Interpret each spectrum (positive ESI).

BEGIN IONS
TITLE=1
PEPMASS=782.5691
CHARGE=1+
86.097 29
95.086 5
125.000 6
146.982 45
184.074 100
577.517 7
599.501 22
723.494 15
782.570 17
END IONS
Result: The ion is C42H82NNaO8P+. Likely class: Glycerophospholipids. RT = 626 s.
Fragment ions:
  86.097 C5H12N+
  95.086 C7H11+
  146.982 C2H5NaO4P+
  577.517 C35H70NaO4+
  599.501 C37H68NaO4+
  723.494 C39H73NaO8P+ loss of C3H9N
  782.570 C42H82NNaO8P+ (precursor)

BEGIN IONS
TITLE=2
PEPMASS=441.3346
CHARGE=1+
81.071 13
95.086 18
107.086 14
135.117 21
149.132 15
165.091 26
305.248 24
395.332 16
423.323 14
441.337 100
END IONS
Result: The ion is C29H45O3+. RT = 630 s.
Fragment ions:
  81.071 C6H9+
  95.086 C7H11+
  107.086 C8H11+
  135.117 C10H15+
  149.132 C11H17+
  165.091 C10H13O2+
  305.248 C20H33O2+
  395.332 C28H43O+ loss of CH2O2
  441.337 C29H45O3+ (precursor)

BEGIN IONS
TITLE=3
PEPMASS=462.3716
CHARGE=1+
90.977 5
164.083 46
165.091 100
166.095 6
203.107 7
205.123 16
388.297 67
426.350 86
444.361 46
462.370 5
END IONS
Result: Formula only (level 4): ion C25H53NO4P+; adduct uncertain. RT = 630 s.
Fragment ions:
  388.297 C21H43NO3P+ loss of C4H10O
  444.361 C25H51NO3P+ loss of H2O
  462.370 C25H53NO4P+ (precursor)

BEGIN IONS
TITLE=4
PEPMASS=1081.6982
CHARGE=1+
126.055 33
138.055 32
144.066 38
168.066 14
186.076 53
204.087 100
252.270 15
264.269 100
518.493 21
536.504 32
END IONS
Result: The ion is C54H101N2O19+. RT = 633 s.
Fragment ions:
  126.055 C6H8NO2+
  138.055 C7H8NO2+
  144.066 C6H10NO3+
  168.066 C8H10NO3+
  186.076 C8H12NO4+
  204.087 C8H14NO5+
  252.270 C17H34N+
  264.269 C18H34N+
  518.493 C34H64NO2+

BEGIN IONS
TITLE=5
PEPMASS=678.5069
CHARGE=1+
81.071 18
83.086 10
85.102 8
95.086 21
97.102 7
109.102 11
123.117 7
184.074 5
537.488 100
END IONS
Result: The ion is C36H73NO8P+. RT = 636 s.
Fragment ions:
  81.071 C6H9+
  83.086 C6H11+
  85.102 C6H13+
  95.086 C7H11+
  97.102 C7H13+
  109.102 C8H13+
  123.117 C9H15+
  184.074 C5H15NO4P+
  537.488 C34H65O4+

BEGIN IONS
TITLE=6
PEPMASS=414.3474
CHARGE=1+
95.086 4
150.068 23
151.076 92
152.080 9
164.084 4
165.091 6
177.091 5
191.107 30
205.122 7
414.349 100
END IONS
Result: Unknown. RT = 645 s

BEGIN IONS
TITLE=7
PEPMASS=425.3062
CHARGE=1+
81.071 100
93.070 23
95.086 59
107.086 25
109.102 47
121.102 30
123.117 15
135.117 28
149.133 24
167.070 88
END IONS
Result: Ion C28H41O3+, likely [M+H]+ of C28H40O3; structure open. RT = 649 s.
Structure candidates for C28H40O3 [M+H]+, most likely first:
  COC1=CC(=O)C(C)=C(CC=C(C)CCC=C(C)CCC=C(C)CCC=C(C)C)C1=O, p=45%
  COC1=CC(=O)C(CC=C(C)CCC=C(C)CCC=C(C)CCC=C(C)C)=C(C)C1=O (in silico), p=3%
  none of these, p=52%
Fragment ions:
  81.071 C6H9+
  93.070 C7H9+
  95.086 C7H11+
  107.086 C8H11+
  109.102 C8H13+
  121.102 C9H13+
  123.117 C9H15+
  135.117 C10H15+
  149.133 C11H17+
  167.070 C9H11O3+

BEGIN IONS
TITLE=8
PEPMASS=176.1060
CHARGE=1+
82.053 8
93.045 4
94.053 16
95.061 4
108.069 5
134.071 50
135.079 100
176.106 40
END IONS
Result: Unknown. RT = 652 s

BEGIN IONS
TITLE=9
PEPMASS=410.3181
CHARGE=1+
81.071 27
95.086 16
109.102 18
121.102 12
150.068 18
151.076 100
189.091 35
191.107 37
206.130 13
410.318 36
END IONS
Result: The ion is best explained as C28H42O2+. RT = 660 s.
Fragment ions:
  81.071 C6H9+
  95.086 C7H11+
  109.102 C8H13+
  121.102 C9H13+
  150.068 C9H10O2+•
  151.076 C9H11O2+
  189.091 C12H13O2+
  191.107 C12H15O2+
  206.130 C13H18O2+•
  410.318 C28H42O2+ (precursor)

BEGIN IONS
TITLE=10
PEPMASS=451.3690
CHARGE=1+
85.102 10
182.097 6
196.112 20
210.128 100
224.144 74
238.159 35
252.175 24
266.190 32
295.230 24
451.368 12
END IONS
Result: Formula only (level 4): C30H46N2O, [M+H]+. RT = 695 s.
Fragment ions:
  85.102 C6H13+
  182.097 C13H12N+
  196.112 C14H14N+
  210.128 C15H16N+
  224.144 C16H18N+
  238.159 C17H20N+
  252.175 C18H22N+
  266.190 C19H24N+
  295.230 C21H29N+•
  451.368 C30H47N2O+ (precursor)

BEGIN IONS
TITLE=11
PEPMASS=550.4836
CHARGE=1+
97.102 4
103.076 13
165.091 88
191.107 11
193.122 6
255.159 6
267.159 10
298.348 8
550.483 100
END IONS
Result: Formula only (level 4): ion C34H64NO4+; adduct uncertain. RT = 703 s.
Fragment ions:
  97.102 C7H13+
  103.076 C5H11O2+
  165.091 C10H13O2+
  191.107 C12H15O2+
  193.122 C12H17O2+
  255.159 C14H23O4+
  267.159 C15H23O4+
  298.348 C20H44N+
  550.483 C34H64NO4+ (precursor)

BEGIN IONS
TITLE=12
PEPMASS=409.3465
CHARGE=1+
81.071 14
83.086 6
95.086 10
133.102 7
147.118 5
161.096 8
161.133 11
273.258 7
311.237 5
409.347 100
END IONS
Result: The ion is C29H45O+. RT = 710 s.
Fragment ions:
  81.071 C6H9+
  83.086 C6H11+
  95.086 C7H11+
  133.102 C10H13+
  147.118 C11H15+
  161.096 C11H13O+
  161.133 C12H17+
  273.258 C20H33+
  311.237 C22H31O+ loss of C7H14
  409.347 C29H45O+ (precursor)

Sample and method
MS platform: Q Exactive
This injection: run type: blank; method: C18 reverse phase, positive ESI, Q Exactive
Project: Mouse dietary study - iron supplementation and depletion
Keywords: Dietary study, iron, metals
Repository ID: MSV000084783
